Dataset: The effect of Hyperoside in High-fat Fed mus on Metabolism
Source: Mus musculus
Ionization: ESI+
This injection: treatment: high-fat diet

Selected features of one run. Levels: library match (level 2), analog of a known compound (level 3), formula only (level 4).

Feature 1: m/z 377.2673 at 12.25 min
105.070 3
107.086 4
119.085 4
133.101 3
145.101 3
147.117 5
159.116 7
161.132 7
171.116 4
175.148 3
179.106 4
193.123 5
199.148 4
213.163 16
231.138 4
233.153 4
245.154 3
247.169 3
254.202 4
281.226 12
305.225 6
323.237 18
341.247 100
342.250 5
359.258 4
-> [M+H-H2O]+ of C23H38O5; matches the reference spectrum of CC(CC(=O)O)C1CCC2C3C(O)CC4CC(O)CCC4(C)C3CC(O)C12C. Stereochemistry is not determined.
Peak formulas, by exact mass: 105.070 C8H9+ | 107.086 C8H11+ | 119.085 C9H11+ | 133.101 C10H13+ | 145.101 C11H13+ | 147.117 C11H15+ | 159.116 C12H15+ | 161.132 C12H17+ | 171.116 C13H15+ | 175.148 C13H19+ | 179.106 C11H15O2+ loss of C12H22O2 | 193.123 C12H17O2+ loss of C11H20O2 | 199.148 C15H19+ loss of C8H18O4 | 213.163 C16H21+ loss of C7H16O4 | 231.138 C15H19O2+ loss of C8H18O2 | 233.153 C15H21O2+ loss of C8H16O2 | 245.154 C16H21O2+ loss of C7H16O2 | 247.169 C16H23O2+ loss of C7H14O2 | 281.226 C21H29+ loss of C2H8O4 | 305.225 C23H29+ loss of H8O4 | 323.237 C23H31O+ loss of 3 H2O | 341.247 C23H33O2+ loss of 2 H2O | 359.258 C23H35O3+ loss of H2O

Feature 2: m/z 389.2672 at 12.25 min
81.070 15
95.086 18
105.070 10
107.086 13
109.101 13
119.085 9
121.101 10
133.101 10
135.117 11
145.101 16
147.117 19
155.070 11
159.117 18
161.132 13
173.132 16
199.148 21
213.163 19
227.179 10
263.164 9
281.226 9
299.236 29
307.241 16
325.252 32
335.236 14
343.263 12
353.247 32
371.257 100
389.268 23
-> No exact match. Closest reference: 3a,4b,7a-trihydroxy-5b-cholanoic acid, CC(CCC(=O)O)C1CCC2C3C(O)CC4C(O)C(O)CCC4(C)C3CCC12C ([M+H-2H2O]+ 373.2737), shifted by +15.9949 (+O). 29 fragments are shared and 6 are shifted. That gives C24H37O4+. Probably an extra oxygen (hydroxylated or oxidized form); the site is not known. The scaffold is a hypothesis.
Peak formulas, by exact mass: 95.086 C7H11+ | 105.070 C8H9+ | 107.086 C8H11+ | 109.101 C8H13+ | 119.085 C9H11+ | 121.101 C9H13+ | 133.101 C10H13+ | 135.117 C10H15+ | 145.101 C11H13+ | 147.117 C11H15+ | 159.117 C12H15+ | 161.132 C12H17+ | 173.132 C13H17+ | 199.148 C15H19+ loss of C9H18O4 | 213.163 C16H21+ loss of C8H16O4 | 227.179 C17H23+ loss of C7H14O4 | 263.164 C16H23O3+ loss of C8H14O | 335.236 C24H31O+ loss of 3 H2O | 343.263 C23H35O2+ loss of CH2O2 | 353.247 C24H33O2+ loss of 2 H2O | 371.257 C24H35O3+ loss of H2O | 389.268 precursor

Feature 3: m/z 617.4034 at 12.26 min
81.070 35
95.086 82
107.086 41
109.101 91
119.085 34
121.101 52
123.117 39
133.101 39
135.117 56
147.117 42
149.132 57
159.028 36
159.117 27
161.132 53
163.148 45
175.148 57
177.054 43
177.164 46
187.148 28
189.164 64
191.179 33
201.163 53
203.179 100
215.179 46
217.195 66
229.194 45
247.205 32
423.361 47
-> The ion is C36H57O8+.
Ranked candidates for C36H58O9 [M+H-H2O]+: 11% soyasapogenol B 3-O-beta-glucuronide, CC1(C)CC(O)C2(C)CCC3(C)C(=CCC4C5(C)CCC(OC6OC(C(=O)O)C(O)C(O)C6O)C(C)(CO)C5CCC43C)C2C1 | 89% none of these
Peak formulas, by exact mass: 81.070 C6H9+ | 95.086 C7H11+ | 107.086 C8H11+ | 109.101 C8H13+ | 119.085 C9H11+ | 121.101 C9H13+ | 123.117 C9H15+ | 133.101 C10H13+ | 135.117 C10H15+ | 147.117 C11H15+ | 149.132 C11H17+ | 159.028 C6H7O5+ | 159.117 C12H15+ | 161.132 C12H17+ | 163.148 C12H19+ | 175.148 C13H19+ | 177.054 C10H9O3+ | 177.164 C13H21+ | 187.148 C14H19+ | 189.164 C14H21+ | 191.179 C14H23+ | 201.163 C15H21+ | 203.179 C15H23+ | 215.179 C16H23+ | 217.195 C16H25+ | 229.194 C17H25+ | 247.205 C17H27O+ | 423.361 C30H47O+ loss of C6H10O7

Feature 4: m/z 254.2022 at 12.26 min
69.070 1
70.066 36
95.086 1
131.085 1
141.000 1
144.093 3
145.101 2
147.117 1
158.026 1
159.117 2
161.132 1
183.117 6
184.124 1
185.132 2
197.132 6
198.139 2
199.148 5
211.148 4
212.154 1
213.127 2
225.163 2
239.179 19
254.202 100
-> Not annotated.

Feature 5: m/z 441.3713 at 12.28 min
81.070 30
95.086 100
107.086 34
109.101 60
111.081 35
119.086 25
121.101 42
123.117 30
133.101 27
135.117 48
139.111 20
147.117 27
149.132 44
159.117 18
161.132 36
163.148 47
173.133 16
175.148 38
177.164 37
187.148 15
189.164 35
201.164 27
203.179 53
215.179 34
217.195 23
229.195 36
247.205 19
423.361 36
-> The ion is C30H49O2+. Class: Prenol lipids.
Peak formulas, by exact mass: 81.070 C6H9+ | 95.086 C7H11+ | 107.086 C8H11+ | 109.101 C8H13+ | 111.081 C7H11O+ | 119.086 C9H11+ | 121.101 C9H13+ | 123.117 C9H15+ | 133.101 C10H13+ | 135.117 C10H15+ | 139.111 C9H15O+ | 147.117 C11H15+ | 149.132 C11H17+ | 159.117 C12H15+ | 161.132 C12H17+ | 163.148 C12H19+ | 173.133 C13H17+ | 175.148 C13H19+ | 177.164 C13H21+ | 187.148 C14H19+ | 189.164 C14H21+ | 201.164 C15H21+ | 203.179 C15H23+ | 215.179 C16H23+ | 217.195 C16H25+ | 229.195 C17H25+ | 247.205 C17H27O+ loss of C13H22O | 423.361 C30H47O+ loss of H2O

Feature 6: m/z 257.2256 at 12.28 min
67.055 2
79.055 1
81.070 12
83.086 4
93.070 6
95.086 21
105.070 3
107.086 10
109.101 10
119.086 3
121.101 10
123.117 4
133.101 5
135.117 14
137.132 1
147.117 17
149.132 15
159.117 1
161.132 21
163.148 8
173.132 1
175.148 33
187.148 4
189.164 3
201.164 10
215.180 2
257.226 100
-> The ion is C19H29+. Class: Steroids and steroid derivatives.
Peak formulas, by exact mass: 67.055 C5H7+ loss of C14H22 | 79.055 C6H7+ loss of C13H22 | 81.070 C6H9+ loss of C13H20 | 83.086 C6H11+ loss of C13H18 | 93.070 C7H9+ loss of C12H20 | 95.086 C7H11+ loss of C12H18 | 105.070 C8H9+ loss of C11H20 | 107.086 C8H11+ loss of C11H18 | 109.101 C8H13+ loss of C11H16 | 119.086 C9H11+ loss of C10H18 | 121.101 C9H13+ loss of C10H16 | 123.117 C9H15+ loss of C10H14 | 133.101 C10H13+ loss of C9H16 | 135.117 C10H15+ loss of C9H14 | 147.117 C11H15+ loss of C8H14 | 149.132 C11H17+ loss of C8H12 | 161.132 C12H17+ loss of C7H12 | 163.148 C12H19+ loss of C7H10 | 175.148 C13H19+ loss of C6H10 | 187.148 C14H19+ loss of C5H10 | 189.164 C14H21+ loss of C5H8 | 201.164 C15H21+ loss of C4H8 | 215.180 C16H23+ loss of C3H6 | 257.226 precursor

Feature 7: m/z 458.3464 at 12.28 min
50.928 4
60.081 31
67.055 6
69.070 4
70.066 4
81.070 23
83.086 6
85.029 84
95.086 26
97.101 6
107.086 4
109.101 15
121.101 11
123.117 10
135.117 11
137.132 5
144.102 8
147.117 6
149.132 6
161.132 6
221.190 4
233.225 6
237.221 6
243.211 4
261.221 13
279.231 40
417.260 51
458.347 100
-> Level 3: CAR 18:1;O2 | C25H47NO6 | [M+H]+.
Peak formulas, by exact mass: 60.081 C3H10N+ | 67.055 C5H7+ | 69.070 C5H9+ | 70.066 C4H8N+ | 81.070 C6H9+ | 83.086 C6H11+ | 85.029 C4H5O2+ | 95.086 C7H11+ | 97.101 C7H13+ | 107.086 C8H11+ | 109.101 C8H13+ | 121.101 C9H13+ | 123.117 C9H15+ | 135.117 C10H15+ | 137.132 C10H17+ | 144.102 C7H14NO2+ | 147.117 C11H15+ | 149.132 C11H17+ | 161.132 C12H17+ | 221.190 C15H25O+ | 233.225 C17H29+ | 237.221 C16H29O+ | 243.211 C18H27+ | 279.231 C18H31O2+ loss of C7H17NO4 | 458.347 precursor

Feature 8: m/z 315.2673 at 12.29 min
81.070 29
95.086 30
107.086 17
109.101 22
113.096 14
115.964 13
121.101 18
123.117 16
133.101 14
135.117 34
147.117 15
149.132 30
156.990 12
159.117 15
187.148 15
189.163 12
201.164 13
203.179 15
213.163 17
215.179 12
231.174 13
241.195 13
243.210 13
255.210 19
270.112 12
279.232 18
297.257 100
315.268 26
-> The ion is C22H35O+. Class: Steroids and steroid derivatives.
Peak formulas, by exact mass: 81.070 C6H9+ | 95.086 C7H11+ | 107.086 C8H11+ | 109.101 C8H13+ | 113.096 C7H13O+ | 121.101 C9H13+ loss of C13H22O | 123.117 C9H15+ loss of C13H20O | 133.101 C10H13+ loss of C12H22O | 135.117 C10H15+ loss of C12H20O | 147.117 C11H15+ loss of C11H20O | 149.132 C11H17+ loss of C11H18O | 159.117 C12H15+ loss of C10H20O | 187.148 C14H19+ loss of C8H16O | 189.163 C14H21+ loss of C8H14O | 201.164 C15H21+ loss of C7H14O | 203.179 C15H23+ loss of C7H12O | 213.163 C16H21+ loss of C6H14O | 215.179 C16H23+ loss of C6H12O | 231.174 C16H23O+ loss of C6H12 | 241.195 C18H25+ loss of C4H10O | 243.210 C18H27+ loss of C4H8O | 255.210 C19H27+ loss of C3H8O | 297.257 C22H33+ loss of H2O | 315.268 precursor

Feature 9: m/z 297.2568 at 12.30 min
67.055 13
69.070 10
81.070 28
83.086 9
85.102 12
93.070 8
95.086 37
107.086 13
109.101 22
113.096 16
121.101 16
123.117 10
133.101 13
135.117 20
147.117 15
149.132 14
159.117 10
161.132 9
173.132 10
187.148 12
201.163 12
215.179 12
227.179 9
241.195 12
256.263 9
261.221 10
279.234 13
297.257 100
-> The ion is C22H33+.
Peak formulas, by exact mass: 67.055 C5H7+ | 69.070 C5H9+ | 81.070 C6H9+ | 83.086 C6H11+ | 85.102 C6H13+ | 93.070 C7H9+ | 95.086 C7H11+ | 107.086 C8H11+ loss of C14H22 | 109.101 C8H13+ loss of C14H20 | 121.101 C9H13+ loss of C13H20 | 123.117 C9H15+ loss of C13H18 | 133.101 C10H13+ loss of C12H20 | 135.117 C10H15+ loss of C12H18 | 147.117 C11H15+ loss of C11H18 | 149.132 C11H17+ loss of C11H16 | 159.117 C12H15+ loss of C10H18 | 161.132 C12H17+ loss of C10H16 | 173.132 C13H17+ loss of C9H16 | 187.148 C14H19+ loss of C8H14 | 201.163 C15H21+ loss of C7H12 | 215.179 C16H23+ loss of C6H10 | 227.179 C17H23+ loss of C5H10 | 241.195 C18H25+ loss of C4H8 | 297.257 precursor

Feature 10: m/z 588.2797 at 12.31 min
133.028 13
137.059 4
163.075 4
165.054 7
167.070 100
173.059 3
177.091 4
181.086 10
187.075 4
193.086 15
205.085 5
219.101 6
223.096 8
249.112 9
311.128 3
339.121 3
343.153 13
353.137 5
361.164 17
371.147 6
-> C31H42NO10+; most likely C31H38O10 as [M+NH4]+. No structure assigned.
Peak formulas, by exact mass: 133.028 C8H5O2+ | 137.059 C8H9O2+ | 165.054 C9H9O3+ | 167.070 C9H11O3+ | 181.086 C10H13O3+ | 193.086 C11H13O3+ | 205.085 C12H13O3+ | 219.101 C13H15O3+ | 223.096 C12H15O4+ | 249.112 C14H17O4+ | 343.153 C20H23O5+ | 353.137 C21H21O5+ | 361.164 C20H25O6+

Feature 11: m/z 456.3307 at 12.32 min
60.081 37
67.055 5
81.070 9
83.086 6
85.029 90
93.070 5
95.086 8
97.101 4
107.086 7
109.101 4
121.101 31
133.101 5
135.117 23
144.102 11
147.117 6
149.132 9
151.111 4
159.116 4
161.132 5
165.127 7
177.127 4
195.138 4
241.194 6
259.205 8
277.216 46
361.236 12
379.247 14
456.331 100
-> CAR 18:2;O2, C25H45NO6, [M+H]+; acylcarnitine by its class-specific fragments.
Peak formulas, by exact mass: 60.081 C3H10N+ | 67.055 C5H7+ | 81.070 C6H9+ | 83.086 C6H11+ | 85.029 C4H5O2+ | 93.070 C7H9+ | 95.086 C7H11+ | 97.101 C7H13+ | 107.086 C8H11+ | 109.101 C8H13+ | 121.101 C9H13+ | 133.101 C10H13+ | 135.117 C10H15+ | 144.102 C7H14NO2+ | 147.117 C11H15+ | 149.132 C11H17+ | 151.111 C10H15O+ | 161.132 C12H17+ | 165.127 C11H17O+ | 195.138 C12H19O2+ | 241.194 C18H25+ | 277.216 C18H29O2+ loss of C7H17NO4 | 361.236 C22H33O4+ loss of C3H13NO2 | 379.247 C22H35O5+ loss of C3H11NO | 456.331 precursor

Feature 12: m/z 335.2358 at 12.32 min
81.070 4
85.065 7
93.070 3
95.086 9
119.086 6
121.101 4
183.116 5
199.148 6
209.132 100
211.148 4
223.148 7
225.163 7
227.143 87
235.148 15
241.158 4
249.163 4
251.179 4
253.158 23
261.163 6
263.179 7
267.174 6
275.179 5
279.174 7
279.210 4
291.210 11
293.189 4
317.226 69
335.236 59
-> Ion formula probably C24H31O+.
Peak formulas, by exact mass: 85.065 C5H9O+ | 95.086 C7H11+ | 119.086 C9H11+ | 183.116 C14H15+ loss of C10H16O | 199.148 C15H19+ loss of C9H12O | 209.132 C16H17+ loss of C8H14O | 223.148 C17H19+ loss of C7H12O | 225.163 C17H21+ loss of C7H10O | 227.143 C16H19O+ loss of C8H12 | 235.148 C18H19+ loss of C6H12O | 249.163 C19H21+ loss of C5H10O | 251.179 C19H23+ loss of C5H8O | 253.158 C18H21O+ loss of C6H10 | 261.163 C20H21+ loss of C4H10O | 263.179 C20H23+ loss of C4H8O | 267.174 C19H23O+ loss of C5H8 | 275.179 C21H23+ loss of C3H8O | 279.174 C20H23O+ loss of C4H8 | 291.210 C22H27+ loss of C2H4O | 317.226 C24H29+ loss of H2O | 335.236 precursor

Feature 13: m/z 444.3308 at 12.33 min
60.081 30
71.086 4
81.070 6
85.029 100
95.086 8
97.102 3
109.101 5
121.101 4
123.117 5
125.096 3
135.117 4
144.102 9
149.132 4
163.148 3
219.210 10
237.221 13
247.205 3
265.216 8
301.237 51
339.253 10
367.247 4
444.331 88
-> acylcarnitine; CAR 17:1;O2; C24H45NO6; [M+H]+.
Peak formulas, by exact mass: 60.081 C3H10N+ | 81.070 C6H9+ | 85.029 C4H5O2+ | 95.086 C7H11+ | 109.101 C8H13+ | 121.101 C9H13+ | 123.117 C9H15+ | 135.117 C10H15+ | 144.102 C7H14NO2+ | 149.132 C11H17+ | 219.210 C16H27+ | 237.221 C16H29O+ | 265.216 C17H29O2+ loss of C7H17NO4 | 301.237 C17H33O4+ loss of C7H13NO2 | 339.253 C20H35O4+ loss of C4H11NO2 | 367.247 C21H35O5+ loss of C3H11NO | 444.331 precursor

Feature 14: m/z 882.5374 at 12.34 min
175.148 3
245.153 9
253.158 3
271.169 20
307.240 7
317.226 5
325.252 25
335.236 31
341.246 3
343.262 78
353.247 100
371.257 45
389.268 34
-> Unknown.

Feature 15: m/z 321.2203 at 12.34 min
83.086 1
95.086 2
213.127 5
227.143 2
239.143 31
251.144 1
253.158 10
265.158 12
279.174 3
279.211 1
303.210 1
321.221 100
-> Ion formula probably C23H29O+.
Peak formulas, by exact mass: 83.086 C6H11+ | 95.086 C7H11+ | 213.127 C15H17O+ loss of C8H12 | 227.143 C16H19O+ loss of C7H10 | 239.143 C17H19O+ loss of C6H10 | 253.158 C18H21O+ loss of C5H8 | 265.158 C19H21O+ loss of C4H8 | 279.174 C20H23O+ loss of C3H6 | 303.210 C23H27+ loss of H2O | 321.221 precursor

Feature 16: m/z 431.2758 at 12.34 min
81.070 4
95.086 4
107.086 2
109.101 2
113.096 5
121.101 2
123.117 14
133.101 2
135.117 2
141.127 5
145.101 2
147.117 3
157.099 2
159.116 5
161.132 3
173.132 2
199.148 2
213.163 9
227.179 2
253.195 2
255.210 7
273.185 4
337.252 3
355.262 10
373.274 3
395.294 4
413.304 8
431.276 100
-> cholic acid, CC(CCC(=O)O)C1CCC2C3C(O)CC4CC(O)CCC4(C)C3CC(O)C12C or a close isomer (C24H40O5, [M+Na]+). Class: Steroids and steroid derivatives.
Ranked candidates for C24H40O5 [M+Na]+: 48% cholic acid, CC(CCC(=O)O)C1CCC2C3C(O)CC4CC(O)CCC4(C)C3CC(O)C12C | 9% avicholic acid, CC(CCC(=O)O)C1C(O)CC2C3C(O)CC4CC(O)CCC4(C)C3CCC21C | 6% CC(CCC(=O)O)C1CCC2C3C(O)CC4CC(O)CCC4(C)C3C(O)CC12C | 6% 3alpha,11beta,12beta-Trihydroxy-5beta-cholan-24-oic Acid, CC(CCC(=O)O)C1CCC2C3CCC4CC(O)CCC4(C)C3C(O)C(O)C12C | 5% 3alpha,12alpha,16alpha-Trihydroxy-5beta-cholan-24-oic Acid, CC(CCC(=O)O)C1C(O)CC2C3CCC4CC(O)CCC4(C)C3CC(O)C21C | 26% none of these
Peak formulas, by exact mass: 81.070 C6H9+ | 95.086 C7H11+ | 107.086 C8H11+ | 109.101 C8H13+ | 113.096 C7H13O+ | 121.101 C9H13+ | 123.117 C9H15+ | 133.101 C10H13+ | 135.117 C10H15+ | 141.127 C9H17O+ | 145.101 C11H13+ | 147.117 C11H15+ | 159.116 C12H15+ | 161.132 C12H17+ | 173.132 C13H17+ | 199.148 C15H19+ | 213.163 C16H21+ | 227.179 C17H23+ | 255.210 C19H27+ loss of C5H13NaO5 | 273.185 C18H25O2+ loss of C6H15NaO3 | 337.252 C24H33O+ loss of H7NaO4 | 355.262 C24H35O2+ loss of H5NaO3 | 373.274 C24H37O3+ loss of H3NaO2 | 431.276 precursor

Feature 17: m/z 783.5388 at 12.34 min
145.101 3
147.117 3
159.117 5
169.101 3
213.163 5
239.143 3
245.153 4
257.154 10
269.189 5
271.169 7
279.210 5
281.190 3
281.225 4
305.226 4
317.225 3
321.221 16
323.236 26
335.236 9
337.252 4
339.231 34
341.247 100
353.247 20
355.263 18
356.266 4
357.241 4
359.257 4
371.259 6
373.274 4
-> No annotation.

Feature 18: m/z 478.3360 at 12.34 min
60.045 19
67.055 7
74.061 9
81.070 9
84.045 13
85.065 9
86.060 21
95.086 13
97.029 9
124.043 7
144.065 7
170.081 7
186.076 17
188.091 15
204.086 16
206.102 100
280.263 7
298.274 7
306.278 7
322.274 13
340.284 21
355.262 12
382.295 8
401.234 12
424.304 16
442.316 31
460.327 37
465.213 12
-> C24H48NO8+; most likely C24H47NO8 as [M+H]+. No structure assigned.
Peak formulas, by exact mass: 60.045 C2H6NO+ | 67.055 C5H7+ | 74.061 C3H8NO+ | 81.070 C6H9+ | 84.045 C4H6NO+ | 85.065 C5H9O+ | 86.060 C4H8NO+ | 95.086 C7H11+ | 97.029 C5H5O2+ | 144.065 C6H10NO3+ | 170.081 C8H12NO3+ | 186.076 C8H12NO4+ | 188.091 C8H14NO4+ | 204.086 C8H14NO5+ | 206.102 C8H16NO5+ | 280.263 C18H34NO+ loss of C6H14O7 | 298.274 C18H36NO2+ loss of C6H12O6 | 340.284 C20H38NO3+ loss of C4H10O5 | 382.295 C22H40NO4+ loss of C2H8O4 | 442.316 C24H44NO6+ loss of 2 H2O | 460.327 C24H46NO7+ loss of H2O

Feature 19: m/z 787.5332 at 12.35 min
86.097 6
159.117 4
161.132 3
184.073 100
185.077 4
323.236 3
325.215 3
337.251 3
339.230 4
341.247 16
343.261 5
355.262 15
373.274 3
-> No confident match or formula.

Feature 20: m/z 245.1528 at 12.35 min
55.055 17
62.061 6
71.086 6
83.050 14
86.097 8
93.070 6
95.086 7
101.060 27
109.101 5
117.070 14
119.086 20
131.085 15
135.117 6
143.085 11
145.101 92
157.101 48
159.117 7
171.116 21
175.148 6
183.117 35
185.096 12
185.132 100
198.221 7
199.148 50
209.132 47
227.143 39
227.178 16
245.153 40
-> The ion is C16H21O2+.
Peak formulas, by exact mass: 55.055 C4H7+ loss of C12H14O2 | 71.086 C5H11+ loss of C11H10O2 | 83.050 C5H7O+ loss of C11H14O | 93.070 C7H9+ loss of C9H12O2 | 95.086 C7H11+ loss of C9H10O2 | 101.060 C5H9O2+ loss of C11H12 | 109.101 C8H13+ loss of C8H8O2 | 117.070 C9H9+ loss of C7H12O2 | 119.086 C9H11+ loss of C7H10O2 | 131.085 C10H11+ loss of C6H10O2 | 135.117 C10H15+ loss of C6H6O2 | 143.085 C11H11+ loss of C5H10O2 | 145.101 C11H13+ loss of C5H8O2 | 157.101 C12H13+ loss of C4H8O2 | 159.117 C12H15+ loss of C4H6O2 | 171.116 C13H15+ loss of C3H6O2 | 175.148 C13H19+ loss of C3H2O2 | 183.117 C14H15+ loss of C2H6O2 | 185.096 C13H13O+ loss of C3H8O | 185.132 C14H17+ loss of C2H4O2 | 199.148 C15H19+ loss of CH2O2 | 209.132 C16H17+ loss of 2 H2O | 227.143 C16H19O+ loss of H2O | 245.153 precursor

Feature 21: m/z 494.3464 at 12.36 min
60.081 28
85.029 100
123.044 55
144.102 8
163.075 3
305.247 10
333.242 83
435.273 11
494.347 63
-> Lipid: CAR 21:4;O2 (C28H47NO6, [M+H]+). Only the carbons, unsaturation and extra oxygens of the chain are known.
Peak formulas, by exact mass: 60.081 C3H10N+ | 85.029 C4H5O2+ | 123.044 C7H7O2+ | 144.102 C7H14NO2+ | 305.247 C20H33O2+ loss of C8H15NO4 | 333.242 C21H33O3+ loss of C7H15NO3 | 435.273 C25H39O6+ loss of C3H9N | 494.347 precursor

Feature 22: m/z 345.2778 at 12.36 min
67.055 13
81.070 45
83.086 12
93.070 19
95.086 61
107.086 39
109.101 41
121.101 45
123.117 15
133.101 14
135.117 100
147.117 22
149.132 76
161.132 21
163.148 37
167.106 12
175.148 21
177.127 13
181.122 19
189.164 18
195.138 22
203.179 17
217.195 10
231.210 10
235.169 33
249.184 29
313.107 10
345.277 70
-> The ion is C23H37O2+. Class: Steroids and steroid derivatives.
Ranked candidates: 13% CC(CCC(=O)O)C1CCC2C1CCC1C2CCC2CC(O)CCC21C as [M+H-H2O]+ | 9% CC(CCC(=O)O)C1CCC2C3CCC4CC(O)CCC4C3CCC12C as [M+H-H2O]+ | 3% Cardanolide, CC12CCCCC1CCC1C2CCC2(C)C(C3COC(=O)C3)CCC12 as [M+H]+ | 75% none of these
Peak formulas, by exact mass: 67.055 C5H7+ | 81.070 C6H9+ | 83.086 C6H11+ | 93.070 C7H9+ | 95.086 C7H11+ | 107.086 C8H11+ | 109.101 C8H13+ | 121.101 C9H13+ | 123.117 C9H15+ | 133.101 C10H13+ | 135.117 C10H15+ | 147.117 C11H15+ loss of C12H22O2 | 149.132 C11H17+ loss of C12H20O2 | 161.132 C12H17+ loss of C11H20O2 | 163.148 C12H19+ loss of C11H18O2 | 167.106 C10H15O2+ loss of C13H22 | 175.148 C13H19+ loss of C10H18O2 | 177.127 C12H17O+ loss of C11H20O | 181.122 C11H17O2+ loss of C12H20 | 189.164 C14H21+ loss of C9H16O2 | 195.138 C12H19O2+ loss of C11H18 | 203.179 C15H23+ loss of C8H14O2 | 217.195 C16H25+ loss of C7H12O2 | 231.210 C17H27+ loss of C6H10O2 | 235.169 C15H23O2+ loss of C8H14 | 249.184 C16H25O2+ loss of C7H12 | 345.277 precursor
